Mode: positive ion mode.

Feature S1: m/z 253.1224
strong (>30%): 175.0755 [C11H11O2+ loss of C6H6] 235.1120 [C17H15O+ loss of H2O] 253.1226 [C17H17O2+ (precursor)]
medium (5-30%): 105.0333 [C7H5O+] 147.0443 [C9H7O2+] 207.0810 [C15H11O+ loss of C2H6O]
weak (<5%): 91.0544 178.0782 184.8887 211.1118 220.0887 225.1279 238.0989
Result: Likely formula C17H16O2 ([M+H]+, ion C17H17O2+). (p = 0.98). Retention 590 s.

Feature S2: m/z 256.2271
strong (>30%): 256.2276 [C15H30NO2+ (precursor)]
medium (5-30%): 81.0701 [C6H9+] 83.0857 [C6H11+] 89.0599 93.0702 [C7H9+] 95.0856 [C7H11+] 97.1012 [C7H13+] 107.0858 [C8H11+] 109.1014 [C8H13+] 121.1015 [C9H13+] 123.1168 [C9H15+] 189.1634 [C14H21+ loss of CH9NO2] 224.2012 [C14H26NO+ loss of CH4O] 238.1218 239.2003 [C15H27O2+ loss of NH3]
weak (<5%): 79.0545 [C6H7+] 80.9482 97.0651 [C6H9O+] 105.0700 [C8H9+] 119.0858 [C9H11+] 133.0862 133.1010 [C10H13+] 135.1163 [C10H15+] 147.1170 161.1324 [C12H17+ loss of C3H13NO2] 177.0808 207.1750 [C14H23O+ loss of CH7NO] 239.1493
Result: Composition C15H30NO2+; not identified further. (p = 1.00). Retention 592 s.
Ranked candidates for C15H29NO2 [M+H]+: COC(=O)CCCCCCCC=CCCCCN (in silico) (0.19); none of these (0.81)

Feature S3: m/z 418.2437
strong (>30%): 111.0442 [C6H7O2+] 129.0547 [C6H9O3+] 147.0654 [C6H11O4+] 201.1124 [C10H17O4+] 401.2177 [C20H33O8+ loss of NH3]
medium (5-30%): 83.0493 [C5H7O+] 101.0599 [C5H9O2+] 183.1017 [C10H15O3+] 255.1590 [C14H23O4+] 329.1594
weak (<5%): 263.1290 305.1378 311.1492 323.1505
Result: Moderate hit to (AA-BD)2 cylic, O=C1CCCCC(=O)OCCCCOC(=O)CCCCC(=O)OCCCCO1; C20H32O8 as [M+NH4]+. The formula is firmer than the structure. Retention 593 s.

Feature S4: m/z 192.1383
strong (>30%): 119.0493 [C8H7O+ loss of C4H11N] 192.1384 [C12H18NO+ (precursor)]
medium (5-30%): 100.0757 [C5H10NO+ loss of C7H8] 128.0193
weak (<5%): 91.0541 100.0245 109.0649 110.0087
Result: Composition C12H18NO+; not identified further. Likely class: Benzene and substituted derivatives. (p = 1.00). Retention 595 s.

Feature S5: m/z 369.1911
strong (>30%): 189.1275 [C13H17O+] 217.1227 [C14H17O2+] 249.1488 [C15H21O3+] 277.1439 [C16H21O4+ loss of C3H8O3]
medium (5-30%): 161.1328 [C12H17+] 171.1167 [C13H15+] 175.0758 [C11H11O2+] 175.1118 [C12H15O+] 199.1120 [C14H15O+] 221.1525 [C14H21O2+] 231.1382 [C15H19O2+] 245.1175 309.1698 [C17H25O5+ loss of C2H4O2]
weak (<5%): 75.0444 119.0853 133.0649 145.1016 147.0806 174.1039 193.0853 213.1423 227.1064 259.1333 [C16H19O3+] 281.1759 291.1602 305.1394
Result: Likely formula C19H28O7 ([M+H]+, ion C19H29O7+). (p = 0.97). Retention 598 s.

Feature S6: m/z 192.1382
strong (>30%): 119.0492 [C8H7O+ loss of C4H11N] 192.1384 [C12H18NO+ (precursor)]
medium (5-30%): 100.0757 [C5H10NO+ loss of C7H8] 128.0193
weak (<5%): 109.0649 110.0089
Result: Composition C12H18NO+; not identified further. Likely class: Benzene and substituted derivatives. (p = 1.00). Retention 602 s.

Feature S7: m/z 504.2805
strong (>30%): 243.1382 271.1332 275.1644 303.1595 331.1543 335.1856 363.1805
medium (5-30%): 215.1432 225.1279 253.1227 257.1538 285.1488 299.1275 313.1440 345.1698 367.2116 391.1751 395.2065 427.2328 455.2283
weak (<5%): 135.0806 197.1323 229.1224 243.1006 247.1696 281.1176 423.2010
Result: No confident match or formula. Retention 603 s.

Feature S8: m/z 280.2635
strong (>30%): 81.0701 [C6H9+] 83.0856 [C6H11+] 95.0856 [C7H11+] 97.1011 [C7H13+] 109.1011 [C8H13+] 123.1171 [C9H15+] 133.1013 [C10H13+] 245.2270 [C18H29+ loss of H2O + NH3] 263.2377 [C18H31O+ loss of NH3] 280.2638 [C18H34NO+ (precursor)]
medium (5-30%): 79.0545 [C6H7+] 80.9481 93.0699 [C7H9+] 97.0647 [C6H9O+] 100.0757 [C5H10NO+] 105.0701 [C8H9+] 107.0855 [C8H11+] 114.0914 [C6H12NO+] 119.0856 [C9H11+] 121.1009 [C9H13+] 135.1168 [C10H15+] 137.1322 [C10H17+] 147.1168 [C11H15+] 149.1323 [C11H17+] 161.1324 163.1479 [C12H19+] 165.1636 [C12H21+] 175.1486
Result: Composition C18H34NO+; not identified further. Likely class: Fatty Acyls. (p = 0.99). Retention 611 s.

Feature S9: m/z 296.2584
strong (>30%): 81.0701 [C6H9+] 95.0856 [C7H11+] 109.1013 [C8H13+] 279.2321 [C18H31O2+ loss of NH3]
medium (5-30%): 79.0548 [C6H7+] 83.0857 [C6H11+] 93.0701 [C7H9+] 97.1013 [C7H13+] 99.0805 [C6H11O+] 107.0856 [C8H11+] 111.0804 [C7H11O+] 119.0858 [C9H11+] 121.1011 [C9H13+] 123.1169 [C9H15+] 131.0854 [C10H11+] 133.1017 [C10H13+] 135.1167 [C10H15+] 137.1326 [C10H17+] 147.1168 [C11H15+] 149.1327 [C11H17+] 161.1329 [C12H17+] 163.1482 [C12H19+] 165.1275 [C11H17O+] 173.1329 181.1595 [C12H21O+] 243.2105 [C18H27+ loss of 2 H2O + NH3] 261.2217 [C18H29O+ loss of H2O + NH3] 296.2600 [C18H34NO2+ (precursor)]
Result: Composition C18H34NO2+; not identified further. (p = 1.00). Retention 613 s.

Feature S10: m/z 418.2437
strong (>30%): 111.0442 [C6H7O2+] 129.0547 [C6H9O3+] 147.0653 [C6H11O4+] 201.1121 [C10H17O4+] 401.2175 [C20H33O8+ loss of NH3]
medium (5-30%): 83.0494 [C5H7O+] 101.0598 [C5H9O2+] 183.1017 [C10H15O3+] 189.1277 [C13H17O+] 217.1230 [C14H17O2+] 231.1021 249.1492 255.1606 [C14H23O4+] 263.1283 277.1437 329.1609 [C16H25O7+ loss of C4H11NO] 369.1917 [C19H29O7+ loss of CH7NO]
weak (<5%): 115.0755 203.1063 [C13H15O2+] 213.0910 231.1378 245.1174 291.1229 309.1690 [C17H25O5+] 311.1493 323.1487 [C17H23O6+ loss of C3H13NO2] 337.1628 [C18H25O6+ loss of C2H11NO2] 341.1974
Result: Composition C20H36NO8+; not identified further. (p = 1.00). Retention 616 s.

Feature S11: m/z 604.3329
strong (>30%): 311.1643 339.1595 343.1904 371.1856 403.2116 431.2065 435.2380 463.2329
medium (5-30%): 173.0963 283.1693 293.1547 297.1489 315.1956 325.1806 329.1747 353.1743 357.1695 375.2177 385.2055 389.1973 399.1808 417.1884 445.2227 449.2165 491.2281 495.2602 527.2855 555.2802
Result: Unassigned. Retention 619 s.

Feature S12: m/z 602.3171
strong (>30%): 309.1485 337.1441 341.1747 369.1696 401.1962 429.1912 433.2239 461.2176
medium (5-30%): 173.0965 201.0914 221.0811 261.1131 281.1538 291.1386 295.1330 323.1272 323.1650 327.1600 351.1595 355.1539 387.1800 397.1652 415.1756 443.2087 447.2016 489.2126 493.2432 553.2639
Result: Unknown. Retention 619 s.

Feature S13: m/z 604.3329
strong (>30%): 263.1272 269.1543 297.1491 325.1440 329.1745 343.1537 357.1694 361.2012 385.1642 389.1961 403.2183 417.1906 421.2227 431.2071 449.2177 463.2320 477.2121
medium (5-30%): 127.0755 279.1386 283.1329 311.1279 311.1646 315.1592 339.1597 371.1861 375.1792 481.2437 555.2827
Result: Not annotated. Retention 625 s.

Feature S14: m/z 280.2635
strong (>30%): 81.0700 [C6H9+] 83.0857 [C6H11+] 95.0856 [C7H11+] 97.1013 [C7H13+] 109.1013 [C8H13+] 121.1014 [C9H13+] 133.1013 [C10H13+] 161.1321 245.2264 [C18H29+ loss of H2O + NH3] 263.2373 [C18H31O+ loss of NH3] 280.2637 [C18H34NO+ (precursor)]
medium (5-30%): 79.0545 [C6H7+] 91.0543 [C7H7+] 93.0699 [C7H9+] 105.0699 [C8H9+] 107.0856 [C8H11+] 111.1170 [C8H15+] 114.0912 [C6H12NO+] 119.0854 [C9H11+] 123.1166 [C9H15+] 128.1067 [C7H14NO+] 135.1167 [C10H15+] 137.1327 [C10H17+] 147.1166 [C11H15+] 149.1326 [C11H17+] 163.1479 [C12H19+] 175.1488 189.1639
Result: Composition C18H34NO+; not identified further. (p = 0.99). Retention 627 s.

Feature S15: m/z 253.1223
strong (>30%): 221.0963 [C16H13O+ loss of CH4O] 253.1225 [C17H17O2+ (precursor)]
medium (5-30%): 194.0727 [C14H10O+•] 222.1043 [C16H14O+•] 223.1119 [C16H15O+ loss of CH2O]
weak (<5%): 165.0698 [C13H9+ loss of C4H8O2] 166.0776 178.0781 180.0932 181.1017 [C14H13+ loss of C3H4O2] 184.8890 193.1014 195.0807 [C14H11O+ loss of C3H6O] 209.0601
Result: Composition C17H17O2+; not identified further. (p = 1.00). Retention 631 s.

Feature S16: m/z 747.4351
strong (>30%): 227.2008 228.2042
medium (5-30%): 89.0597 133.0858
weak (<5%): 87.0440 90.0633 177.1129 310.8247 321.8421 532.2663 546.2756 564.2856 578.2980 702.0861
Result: No annotation. Retention 639 s.

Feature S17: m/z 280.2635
strong (>30%): 81.0701 [C6H9+] 83.0858 [C6H11+] 95.0856 [C7H11+] 97.1012 [C7H13+] 109.1013 [C8H13+] 121.1014 [C9H13+] 245.2265 [C18H29+ loss of H2O + NH3] 263.2373 [C18H31O+ loss of NH3] 280.2634 [C18H34NO+ (precursor)]
medium (5-30%): 79.0547 [C6H7+] 91.0543 [C7H7+] 93.0699 [C7H9+] 100.0758 [C5H10NO+] 107.0855 [C8H11+] 111.0806 [C7H11O+] 111.1169 [C8H15+] 114.0913 [C6H12NO+] 119.0856 [C9H11+] 123.1171 [C9H15+] 133.1014 [C10H13+] 135.1169 [C10H15+] 137.1327 [C10H17+] 147.1171 [C11H15+] 149.1325 [C11H17+] 161.1323 163.1483 [C12H19+] 165.1642 [C12H21+] 175.1481
Result: Composition C18H34NO+; not identified further. Likely class: Fatty Acyls. (p = 0.99). Retention 658 s.

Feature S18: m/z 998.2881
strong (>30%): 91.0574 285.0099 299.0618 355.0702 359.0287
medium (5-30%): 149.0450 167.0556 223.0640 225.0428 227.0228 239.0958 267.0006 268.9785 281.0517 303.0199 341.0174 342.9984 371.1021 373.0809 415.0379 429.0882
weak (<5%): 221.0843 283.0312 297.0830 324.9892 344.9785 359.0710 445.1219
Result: Not annotated. Retention 660 s.

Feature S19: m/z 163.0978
strong (>30%): 81.0449 [C4H5N2+ loss of C4H6N2] 82.0527 122.0714 [C6H8N3+ loss of C2H3N] 123.0791 [C6H9N3+•] 136.0870 [C7H10N3+ loss of HCN] 163.0979 [C8H11N4+ (precursor)]
medium (5-30%): 95.0604 [C5H7N2+ loss of C3H4N2] 97.0761 [C5H9N2+ loss of C3H2N2] 140.0819
weak (<5%): 98.0713 120.0558 121.0759 146.0715
Result: Composition C8H11N4+; not identified further. (p = 1.00). Retention 663 s.

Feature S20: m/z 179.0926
strong (>30%): 137.0823 [C6H9N4+ loss of C2H2O]
medium (5-30%): 95.0604 [C5H7N2+ loss of C3H4N2O] 120.0559 [C6H6N3+ loss of C2H5NO] 179.0930 [C8H11N4O+ (precursor)]
weak (<5%): 81.0448 96.0555 97.0399 97.0761 110.0713 [C5H8N3+ loss of C3H3NO] 124.0868 136.0870 138.0665 138.1026 141.0661 161.0823 [C8H9N4+ loss of H2O] 162.1027
Result: Composition C8H11N4O+; not identified further. (p = 1.00). Retention 663 s.

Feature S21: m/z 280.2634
strong (>30%): 81.0701 [C6H9+] 83.0857 [C6H11+] 95.0856 [C7H11+] 97.1013 [C7H13+] 109.1013 [C8H13+] 123.1167 [C9H15+] 133.1012 [C10H13+] 245.2267 [C18H29+ loss of H2O + NH3] 263.2372 [C18H31O+ loss of NH3] 280.2636 [C18H34NO+ (precursor)]
medium (5-30%): 91.0543 [C7H7+] 93.0700 [C7H9+] 97.0650 [C6H9O+] 105.0700 [C8H9+] 107.0856 [C8H11+] 114.0916 [C6H12NO+] 119.0857 [C9H11+] 121.1010 [C9H13+] 128.1072 [C7H14NO+] 135.1169 [C10H15+] 147.1166 [C11H15+] 149.1328 [C11H17+] 161.1324 163.1487 [C12H19+] 165.1639 [C12H21+] 175.1483 179.1797 [C13H23+] 189.1639
Result: Composition C18H34NO+; not identified further. Likely class: Fatty Acyls. (p = 0.99). Retention 665 s.

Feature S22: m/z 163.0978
strong (>30%): 81.0450 [C4H5N2+ loss of C4H6N2] 82.0528 122.0714 [C6H8N3+ loss of C2H3N] 123.0792 [C6H9N3+•] 136.0871 [C7H10N3+ loss of HCN] 163.0980 [C8H11N4+ (precursor)]
medium (5-30%): 95.0605 [C5H7N2+ loss of C3H4N2] 97.0761 [C5H9N2+ loss of C3H2N2] 140.0820
weak (<5%): 98.0714 121.0761
Result: Composition C8H11N4+; not identified further. (p = 1.00). Retention 670 s.

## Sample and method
Source given for the study: environmental samples
MS platform: Q Exactive
Study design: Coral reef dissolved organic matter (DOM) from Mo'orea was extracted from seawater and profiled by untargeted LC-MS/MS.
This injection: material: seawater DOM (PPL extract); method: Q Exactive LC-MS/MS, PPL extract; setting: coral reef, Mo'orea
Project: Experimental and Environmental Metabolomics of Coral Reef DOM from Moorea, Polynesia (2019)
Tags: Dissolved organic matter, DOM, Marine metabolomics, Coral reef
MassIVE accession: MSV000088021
